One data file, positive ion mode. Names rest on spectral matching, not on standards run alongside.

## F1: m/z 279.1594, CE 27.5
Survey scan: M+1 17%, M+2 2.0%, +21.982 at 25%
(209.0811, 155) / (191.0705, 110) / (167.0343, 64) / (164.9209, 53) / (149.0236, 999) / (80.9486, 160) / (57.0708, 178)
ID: Likely formula C16H22O4 ([M+H]+, ion C16H23O4+). RT = 12 s.
Possible structures for C16H22O4 [M+H]+ (probability): 2-O-pentan-2-yl 1-O-propyl benzene-1,2-dicarboxylate, CCCOC(=O)c1ccccc1C(=O)OC(C)CCC 0.06 | Dibutyl phthalate, CCCCOC(=O)c1ccccc1C(=O)OCCCC 0.04 | Diisobutyl phthalate, CC(C)COC(=O)c1ccccc1C(=O)OCC(C)C 0.03 | none of these 0.87
Fragment ions: 209.0811: C11H13O4+ (loss of C5H10) | 191.0705: C11H11O3+ (loss of C5H12O) | 167.0343: C8H7O4+ | 149.0236: C8H5O3+ | 57.0708: C4H9+

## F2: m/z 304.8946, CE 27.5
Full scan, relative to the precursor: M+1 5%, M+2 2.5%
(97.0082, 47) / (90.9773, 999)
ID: Unknown. RT = 13 s

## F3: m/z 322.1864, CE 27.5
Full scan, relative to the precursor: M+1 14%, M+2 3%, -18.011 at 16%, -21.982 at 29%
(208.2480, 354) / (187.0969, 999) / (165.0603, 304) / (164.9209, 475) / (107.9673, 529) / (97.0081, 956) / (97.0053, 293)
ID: No confident match or formula. RT = 16 s

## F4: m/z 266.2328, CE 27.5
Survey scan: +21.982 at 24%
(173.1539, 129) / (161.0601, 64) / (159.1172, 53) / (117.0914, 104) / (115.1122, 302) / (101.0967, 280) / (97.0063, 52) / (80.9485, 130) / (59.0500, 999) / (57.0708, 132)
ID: Likely formula C13H28O4 ([M+NH4]+, ion C13H32NO4+). Likely class: Organooxygen compounds. RT = 70 s.
Possible structures for C13H28O4 [M+NH4]+ (probability): Tri(propylene glycol) butyl ether, CCCCOCC(C)OCC(C)OCC(C)O 0.16 | 3-[3-(3-butoxypropoxy)propoxy]propan-1-ol, CCCCOCCCOCCCOCCCO 0.14 | 2-[2-(2-butoxypropoxy)propoxy]propan-1-ol, CCCCOC(C)COC(C)COC(C)CO 0.03 | none of these 0.67
Fragment ions: 173.1539: C10H21O2+ (loss of C3H11NO2) | 117.0914: C6H13O2+ | 115.1122: C7H15O+ | 101.0967: C6H13O+ | 59.0500: C3H7O+ | 57.0708: C4H9+

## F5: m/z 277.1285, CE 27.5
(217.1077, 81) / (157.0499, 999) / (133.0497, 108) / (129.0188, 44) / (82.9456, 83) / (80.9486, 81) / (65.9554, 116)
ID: Level 2: Triethyl citrate | C12H20O7 | [M+H]+ | CCOC(=O)CC(O)(CC(=O)OCC)C(=O)OCC. Class: Organic acids and derivatives > Carboxylic acids and derivatives. RT = 56 s.
Fragment ions: 157.0499: C7H9O4+ | 133.0497: C5H9O4+ | 129.0188: C5H5O4+

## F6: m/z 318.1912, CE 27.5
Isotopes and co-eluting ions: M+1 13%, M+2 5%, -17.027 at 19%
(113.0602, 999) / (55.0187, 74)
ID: Likely formula C15H24O6 ([M+NH4]+, ion C15H28NO6+). RT = 64 s.
Possible structures for C15H24O6 [M+NH4]+ (probability): C=CC(=O)OCC(C)OCC(C)OC(C)COC(=O)C=C 0.31 | 2-[2-(2-prop-2-enoyloxypropoxy)propoxy]propyl prop-2-enoate, C=CC(=O)OCC(C)OCC(C)OCC(C)OC(=O)C=C 0.25 | C=CC(=O)OC(C)COCC(C)OCC(C)OC(=O)C=C 0.05 | 3-[3-(3-prop-2-enoyloxypropoxy)propoxy]propyl prop-2-enoate, C=CC(=O)OCCCOCCCOCCCOC(=O)C=C 0.04 | none of these 0.35
Fragment ions: 113.0602: C6H9O2+ | 55.0187: C3H3O+

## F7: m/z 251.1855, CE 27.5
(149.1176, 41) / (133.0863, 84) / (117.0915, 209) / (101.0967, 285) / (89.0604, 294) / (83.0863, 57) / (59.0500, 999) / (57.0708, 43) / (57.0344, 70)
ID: Likely formula C12H26O5 ([M+H]+, ion C12H27O5+). RT = 53 s.
Fragment ions: 149.1176: C7H17O3+ | 133.0863: C6H13O3+ | 117.0915: C6H13O2+ | 101.0967: C6H13O+ | 89.0604: C4H9O2+ | 83.0863: C6H11+ | 59.0500: C3H7O+ | 57.0708: C4H9+ | 57.0344: C3H5O+

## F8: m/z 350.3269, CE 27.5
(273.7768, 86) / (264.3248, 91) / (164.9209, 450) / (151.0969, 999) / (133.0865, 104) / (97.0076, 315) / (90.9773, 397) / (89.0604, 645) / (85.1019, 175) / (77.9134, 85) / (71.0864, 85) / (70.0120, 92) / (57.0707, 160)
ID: Likely formula C19H40O4 ([M+NH4]+, ion C19H44NO4+). Likely class: Organooxygen compounds. RT = 41 s.
Possible structures for C19H40O4 [M+NH4]+ (probability): 2-[2-(2-tridecoxyethoxy)ethoxy]ethanol, CCCCCCCCCCCCCOCCOCCOCCO 0.49 | 2-[2-(2-tridecan-2-yloxyethoxy)ethoxy]ethanol, CCCCCCCCCCCC(C)OCCOCCOCCO 0.05 | none of these 0.46
Fragment ions: 151.0969: C6H15O4+ | 85.1019: C6H13+ | 71.0864: C5H11+ | 57.0707: C4H9+

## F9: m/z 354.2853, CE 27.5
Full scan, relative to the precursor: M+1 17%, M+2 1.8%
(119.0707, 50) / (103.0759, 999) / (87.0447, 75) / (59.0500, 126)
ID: Likely formula C17H36O6 ([M+NH4]+, ion C17H40NO6+). Likely class: Organooxygen compounds. RT = 79 s.
Possible structures for C17H36O6 [M+NH4]+ (probability): CCCCOCCOCCOCOCCOCCOCCCC 0.33 | none of these 0.67
Fragment ions: 119.0707: C5H11O3+ | 103.0759: C5H11O2+ | 87.0447: C4H7O2+ | 59.0500: C3H7O+

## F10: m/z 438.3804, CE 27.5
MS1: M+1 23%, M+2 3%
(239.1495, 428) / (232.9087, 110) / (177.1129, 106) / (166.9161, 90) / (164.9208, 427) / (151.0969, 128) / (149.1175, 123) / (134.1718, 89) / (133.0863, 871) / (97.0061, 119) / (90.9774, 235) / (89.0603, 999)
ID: Likely formula C23H48O6 ([M+NH4]+, ion C23H52NO6+). Likely class: Organooxygen compounds. RT = 6 s.
Possible structures for C23H48O6 [M+NH4]+ (probability): 2-[2-[2-[2-(2-tridecoxyethoxy)ethoxy]ethoxy]ethoxy]ethanol, CCCCCCCCCCCCCOCCOCCOCCOCCOCCO 0.31 | CCCCCCCCCCCC(C)OCCOCCOCCOCCOCCO (in silico) 0.05 | none of these 0.64
Fragment ions: 239.1495: C10H23O6+ | 151.0969: C6H15O4+ | 149.1175: C7H17O3+

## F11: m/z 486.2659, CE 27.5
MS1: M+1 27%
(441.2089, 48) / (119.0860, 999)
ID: No confident match or formula. RT = 66 s

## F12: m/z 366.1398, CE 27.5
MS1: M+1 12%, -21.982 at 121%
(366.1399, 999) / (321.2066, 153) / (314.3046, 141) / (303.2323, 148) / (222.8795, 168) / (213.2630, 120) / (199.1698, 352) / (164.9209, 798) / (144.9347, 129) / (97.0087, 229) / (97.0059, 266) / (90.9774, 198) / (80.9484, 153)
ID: Unknown. RT = 95 s

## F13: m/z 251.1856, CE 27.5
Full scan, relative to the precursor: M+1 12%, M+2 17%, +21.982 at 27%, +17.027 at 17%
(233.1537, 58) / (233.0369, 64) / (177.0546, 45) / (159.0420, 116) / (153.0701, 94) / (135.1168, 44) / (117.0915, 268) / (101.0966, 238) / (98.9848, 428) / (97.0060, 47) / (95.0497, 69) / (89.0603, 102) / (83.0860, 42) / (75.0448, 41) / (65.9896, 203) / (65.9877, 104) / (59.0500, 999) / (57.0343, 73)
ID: Likely formula C12H26O5 ([M+H]+, ion C12H27O5+). Likely class: Organooxygen compounds. RT = 15 s.
Possible structures for C12H26O5 [M+H]+ (probability): Tetrapropylene glycol, CC(O)COC(C)COC(C)COC(C)CO 0.31 | 1-[2-[2-(2-hydroxypropoxy)propoxy]propoxy]propan-2-ol, CC(O)COCC(C)OCC(C)OCC(C)O 0.06 | 3-[3-[3-(3-hydroxypropoxy)propoxy]propoxy]propan-1-ol, OCCCOCCCOCCCOCCCO 0.05 | CC(O)COC(C)COCC(C)OCC(C)O 0.03 | none of these 0.55
Fragment ions: 135.1168: C10H15+ | 117.0915: C6H13O2+ | 101.0966: C6H13O+ | 95.0497: C6H7O+ | 89.0603: C4H9O2+ | 83.0860: C6H11+ | 75.0448: C3H7O2+ | 59.0500: C3H7O+ | 57.0343: C3H5O+

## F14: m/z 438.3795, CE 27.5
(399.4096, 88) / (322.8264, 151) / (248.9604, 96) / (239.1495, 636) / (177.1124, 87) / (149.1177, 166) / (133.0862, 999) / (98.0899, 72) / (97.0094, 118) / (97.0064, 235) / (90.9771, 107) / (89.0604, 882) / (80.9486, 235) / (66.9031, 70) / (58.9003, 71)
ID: Likely formula C23H48O6 ([M+NH4]+, ion C23H52NO6+). Likely class: Organooxygen compounds. RT = 81 s.
Possible structures for C23H48O6 [M+NH4]+ (probability): 2-[2-[2-[2-(2-tridecoxyethoxy)ethoxy]ethoxy]ethoxy]ethanol, CCCCCCCCCCCCCOCCOCCOCCOCCOCCO 0.31 | CCCCCCCCCCCC(C)OCCOCCOCCOCCOCCO (in silico) 0.05 | none of these 0.64
Fragment ions: 239.1495: C10H23O6+ | 149.1177: C7H17O3+

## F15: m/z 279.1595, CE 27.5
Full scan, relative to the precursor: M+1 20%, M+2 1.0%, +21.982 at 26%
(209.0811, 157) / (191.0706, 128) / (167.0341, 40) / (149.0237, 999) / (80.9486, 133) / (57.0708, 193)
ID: Likely formula C16H22O4 ([M+H]+, ion C16H23O4+). Likely class: Benzene and substituted derivatives. RT = 42 s.
Possible structures for C16H22O4 [M+H]+ (probability): 2-O-pentan-2-yl 1-O-propyl benzene-1,2-dicarboxylate, CCCOC(=O)c1ccccc1C(=O)OC(C)CCC 0.06 | Dibutyl phthalate, CCCCOC(=O)c1ccccc1C(=O)OCCCC 0.04 | Diisobutyl phthalate, CC(C)COC(=O)c1ccccc1C(=O)OCC(C)C 0.03 | none of these 0.87
Fragment ions: 209.0811: C11H13O4+ (loss of C5H10) | 191.0706: C11H11O3+ (loss of C5H12O) | 167.0341: C8H7O4+ | 149.0237: C8H5O3+ | 57.0708: C4H9+

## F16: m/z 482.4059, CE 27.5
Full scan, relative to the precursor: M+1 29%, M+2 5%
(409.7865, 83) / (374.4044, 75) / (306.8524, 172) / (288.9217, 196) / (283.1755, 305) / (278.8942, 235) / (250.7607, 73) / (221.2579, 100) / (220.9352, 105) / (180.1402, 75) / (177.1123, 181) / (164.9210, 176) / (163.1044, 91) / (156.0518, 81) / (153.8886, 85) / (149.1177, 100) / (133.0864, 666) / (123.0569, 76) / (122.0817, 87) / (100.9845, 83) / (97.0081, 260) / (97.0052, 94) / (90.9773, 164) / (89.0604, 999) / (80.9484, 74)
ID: Likely formula C25H52O7 ([M+NH4]+, ion C25H56NO7+). Likely class: Organooxygen compounds. RT = 18 s.
Possible structures for C25H52O7 [M+NH4]+ (probability): CCCCCCCCCCCCCOCCOCCOCCOCCOCCOCCO 0.23 | none of these 0.77
Fragment ions: 283.1755: C12H27O7+ | 149.1177: C7H17O3+

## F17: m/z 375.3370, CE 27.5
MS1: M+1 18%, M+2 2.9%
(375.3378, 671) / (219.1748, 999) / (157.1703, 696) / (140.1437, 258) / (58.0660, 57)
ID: Likely formula C24H42N2O ([M+H]+, ion C24H43N2O+). RT = 66 s.
Possible structures for C24H42N2O [M+H]+ (probability): CC1(C)CC(NCc2cc(C(C)(C)C)c(O)c(C(C)(C)C)c2)CC(C)(C)N1 0.48 | CC1(C)CC(NCc2cc(C(C)(C)C)cc(C(C)(C)C)c2O)CC(C)(C)N1 0.11 | none of these 0.41
Fragment ions: 375.3378: C24H43N2O+ precursor | 219.1748: C15H23O+ | 157.1703: C9H21N2+ | 140.1437: C9H18N+ | 58.0660: C3H8N+

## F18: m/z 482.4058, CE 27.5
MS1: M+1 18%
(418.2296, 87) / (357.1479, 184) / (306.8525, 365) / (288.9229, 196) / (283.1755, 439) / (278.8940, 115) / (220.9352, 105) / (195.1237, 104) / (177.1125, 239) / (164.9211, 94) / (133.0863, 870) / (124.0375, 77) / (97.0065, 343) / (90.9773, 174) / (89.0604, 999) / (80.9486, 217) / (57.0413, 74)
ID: Likely formula C25H52O7 ([M+NH4]+, ion C25H56NO7+). RT = 103 s.
Possible structures for C25H52O7 [M+NH4]+ (probability): CCCCCCCCCCCCCOCCOCCOCCOCCOCCOCCO 0.29 | CC(C)CCCCCCCCCCOCCOCCOCCOCCOCCOCCO 0.04 | CCCCCCCCCCCC(C)OCCOCCOCCOCCOCCOCCO (in silico) 0.04 | none of these 0.63
Fragment ions: 283.1755: C12H27O7+ | 195.1237: C8H19O5+

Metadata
Organism: Homo sapiens
Instrument: Thermo Q Exactive Orbitrap
Sample metadata: method: ACN phase; reversed phase C18; positive mode; treatment: adipogenic differentiation cocktail; material: Adipocyte spheroids; time: day 0; strain: TERT-hWA; extract: ACN phase
Title: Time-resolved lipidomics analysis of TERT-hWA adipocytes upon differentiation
